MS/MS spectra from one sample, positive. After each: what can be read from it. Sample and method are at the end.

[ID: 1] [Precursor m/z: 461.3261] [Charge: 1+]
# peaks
81.0704/24 C6H9+
83.0862/4
85.1017/16 C6H13+
95.0860/27 C7H11+
97.1018/5 C7H13+
137.1326/45 C10H17+
149.0235/100 C8H5O3+
155.1433/28 C10H19O+
END
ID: Composition C28H45O5+; not identified further. RT 689 s.

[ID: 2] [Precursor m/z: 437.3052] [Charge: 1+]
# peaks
175.0755/12 C11H11O2+
259.1691/4 C17H23O2+ (loss of C12H18O)
325.2164/3
379.2640/5 C26H35O2+ (loss of C3H6O)
381.2425/100 C25H33O3+ (loss of C4H8)
405.2790/9 C28H37O2+ (loss of CH4O)
437.3050/86 C29H41O3+ precursor
END
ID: Composition C29H41O3+; not identified further. RT 691 s.

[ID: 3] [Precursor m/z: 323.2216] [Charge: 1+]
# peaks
81.0705/60 C6H9+
93.0705/55 C7H9+
95.0860/57 C7H11+
105.0703/51 C8H9+
107.0859/55 C8H11+
109.1016/45 C8H13+
119.0859/59 C9H11+
121.1014/55 C9H13+
133.1014/93
145.1014/51
147.1170/73 C11H15+ (loss of C8H16O4)
155.1068/40 C9H15O2+ (loss of C10H16O2)
157.1012/50 C12H13+ (loss of C7H18O4)
171.1169/62 C13H15+ (loss of C6H16O4)
189.1637/52
213.1640/83 C16H21+ (loss of C3H10O4)
231.1745/100 C16H23O+ (loss of C3H8O3)
305.1758/39
END
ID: Level 3: related to the [M+H]+ ion of Normethandrone, CC1(O)CCC2C3CCC4=CC(=O)CCC4C3CCC21C, with +H2O2 (+34.0055 Da). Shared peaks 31, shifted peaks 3. Likely C19H30O4, observed as [M+H]+. The link is tentative. RT 564 s.

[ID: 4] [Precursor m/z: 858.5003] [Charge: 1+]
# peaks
85.0654/44 C5H9O+
93.0705/31 C7H9+
95.0497/31 C6H7O+
95.0862/35 C7H11+
105.0703/34 C8H9+
107.0860/43 C8H11+
121.0651/43 C8H9O+
131.0857/33 C10H11+
133.1013/50
139.0754/57 C8H11O2+
149.0963/62 C10H13O+
165.0911/33 C10H13O2+
167.1066/36 C10H15O2+
177.0912/59 C11H13O2+
195.1017/100 C11H15O3+
213.1117/89
257.1539/31 C17H21O2+
805.4546/33 C47H65O11+ (loss of 2 H2O + NH3)
END
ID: Likely formula C47H68O13 ([M+NH4]+, ion C47H72NO13+). RT 656 s.

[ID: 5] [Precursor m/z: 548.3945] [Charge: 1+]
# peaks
79.0549/12 C6H7+
81.0705/22 C6H9+
85.0290/11 C4H5O2+
91.0548/12 C7H7+
93.0704/20 C7H9+
95.0861/25 C7H11+
105.0703/14 C8H9+
107.0859/16 C8H11+
109.1016/14 C8H13+
119.0859/14 C9H11+
121.1015/22 C9H13+
133.1013/15
135.1170/17 C10H15+
147.1169/14 C11H15+
149.1326/13 C11H17+
161.1325/14 C12H17+
516.3694/12 C31H50NO5+ (loss of CH4O)
548.3953/100 C32H54NO6+ precursor
END
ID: [M+H]+ of LDGTS 22:5, C32H53NO6 (rule-based lipid annotation). Double-bond position and branching are not determined. RT 619 s.

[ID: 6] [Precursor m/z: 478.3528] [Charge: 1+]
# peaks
81.0705/18 C6H9+
85.1018/13 C6H13+
95.0861/21 C7H11+
97.1018/3
137.1326/42 C10H17+
149.0235/100 C8H5O3+
155.1431/32 C10H19O+
167.0338/4
END
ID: Composition C28H48NO5+; not identified further. RT 688 s.

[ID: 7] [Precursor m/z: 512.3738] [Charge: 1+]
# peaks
81.0705/20 C6H9+
84.0451/71 C4H6NO+
85.0291/26 C4H5O2+
95.0861/25 C7H11+
102.0555/35 C4H8NO2+
109.1019/18 C8H13+
119.0860/16 C9H11+
131.0859/15 C10H11+
143.0860/14 C11H11+
145.1013/96
157.1012/60 C12H13+
159.1169/100 C12H15+
171.1173/24 C13H15+
173.1325/30 C13H17+
201.1279/17 C14H17O+
369.3151/22
411.3268/51 C28H43O2+ (loss of C4H7NO2)
512.3769/30 C32H50NO4+ precursor
END
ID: Composition C32H50NO4+; not identified further. RT 672 s.

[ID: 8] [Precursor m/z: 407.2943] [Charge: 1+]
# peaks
81.0707/10 C6H9+
83.0863/10 C6H11+
93.0707/7 C7H9+
95.0862/13 C7H11+
107.0862/8 C8H11+
109.1013/16 C8H13+
119.0857/7 C9H11+
121.1018/10 C9H13+
133.1017/7
173.0974/12 C12H13O+
183.1173/6 C14H15+
199.1119/26 C14H15O+
237.1275/27 C17H17O+ (loss of C11H22O)
263.1445/12 C19H19O+ (loss of C9H20O)
265.1588/23 C19H21O+ (loss of C9H18O)
281.1530/18
389.2843/23 C28H37O+ (loss of H2O)
407.2969/100 C28H39O2+ precursor
END
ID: Composition C28H39O2+; not identified further. RT 669 s.

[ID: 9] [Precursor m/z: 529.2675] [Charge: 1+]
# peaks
81.0705/46 C6H9+
91.0548/37 C7H7+
93.0704/39 C7H9+
95.0861/58 C7H11+
105.0703/40 C8H9+
109.1016/32 C8H13+
119.0858/44 C9H11+
131.0857/45 C10H11+
133.1013/41
145.1013/40
159.1169/33 C12H15+
173.1325/33 C13H17+
174.1360/30
211.2057/29 C14H27O+
215.1795/53 C16H23+
216.1829/75
240.1828/41
285.2424/100 C17H33O3+
END
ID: Composition C23H45O11S+; not identified further. Another ion of the same compound would help confirm this. RT 579 s.

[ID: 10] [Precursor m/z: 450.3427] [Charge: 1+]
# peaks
81.0706/44 C6H9+
83.0862/37 C6H11+
85.1018/29 C6H13+
89.0239/12 C3H5O3+
95.0861/71 C7H11+
97.1017/23 C7H13+
103.0394/46 C4H7O3+
109.1016/46 C8H13+
123.1171/31 C9H15+
137.1328/11 C10H17+
145.0497/100 C6H9O4+
163.0602/39 C6H11O5+
239.2372/75 C16H31O+
313.2733/30
327.2894/19 C20H39O3+ (loss of C3H9NO4)
341.2690/72 C20H37O4+ (loss of C3H11NO3)
401.2904/72 C22H41O6+ (loss of CH7NO)
415.3066/22 C23H43O6+ (loss of H2O + NH3)
END
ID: Likely formula C23H44O7 ([M+NH4]+, ion C23H48NO7+). RT 682 s.

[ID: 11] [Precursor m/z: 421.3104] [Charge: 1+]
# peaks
81.0706/36 C6H9+
83.0861/100 C6H11+
95.0862/41 C7H11+
105.0706/23 C8H9+
107.0861/63 C8H11+
109.1019/28 C8H13+
121.0654/21 C8H9O+
121.1015/35 C9H13+
173.0966/35 C12H13O+
183.1172/24 C14H15+
187.1120/26 C13H15O+
199.1127/51 C14H15O+
237.1280/78 C17H17O+ (loss of C12H24O)
254.2877/26
263.1429/38 C19H19O+ (loss of C10H22O)
265.1602/39 C19H21O+ (loss of C10H20O)
281.1541/39 C19H21O2+ (loss of C10H20)
403.3002/66 C29H39O+ (loss of H2O)
END
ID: Tentative composition C29H41O2+. RT 678 s.

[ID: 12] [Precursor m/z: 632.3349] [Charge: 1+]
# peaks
80.0501/22 C5H6N+
95.0497/7 C6H7O+
129.0701/10 C10H9+
132.0809/13 C9H10N+
133.0886/13
155.0857/9 C12H11+
168.1021/10 C9H14NO2+
184.0733/7 C5H15NO4P+
203.0914/15 C9H15O5+
208.0888/100
296.1412/14 C15H23NO3P+
357.2065/8 C22H29O4+
361.2007/6 C14H34O8P+
564.2880/10 C33H43NO5P+ (loss of CH8O3)
582.2980/17 C33H45NO6P+ (loss of CH6O2)
600.3037/7
614.3248/22 C34H49NO7P+ (loss of H2O)
632.3337/52 C34H51NO8P+ precursor
END
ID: Level 4: C34H50NO8P | [M+H]+. RT 590 s.

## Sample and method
Source given for the study: environmental samples
Mass spectrometer: Q Exactive
Preparation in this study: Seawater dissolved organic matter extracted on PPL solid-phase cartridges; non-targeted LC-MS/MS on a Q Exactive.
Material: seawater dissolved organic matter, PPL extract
Extract: PPL solid-phase extraction
Setting: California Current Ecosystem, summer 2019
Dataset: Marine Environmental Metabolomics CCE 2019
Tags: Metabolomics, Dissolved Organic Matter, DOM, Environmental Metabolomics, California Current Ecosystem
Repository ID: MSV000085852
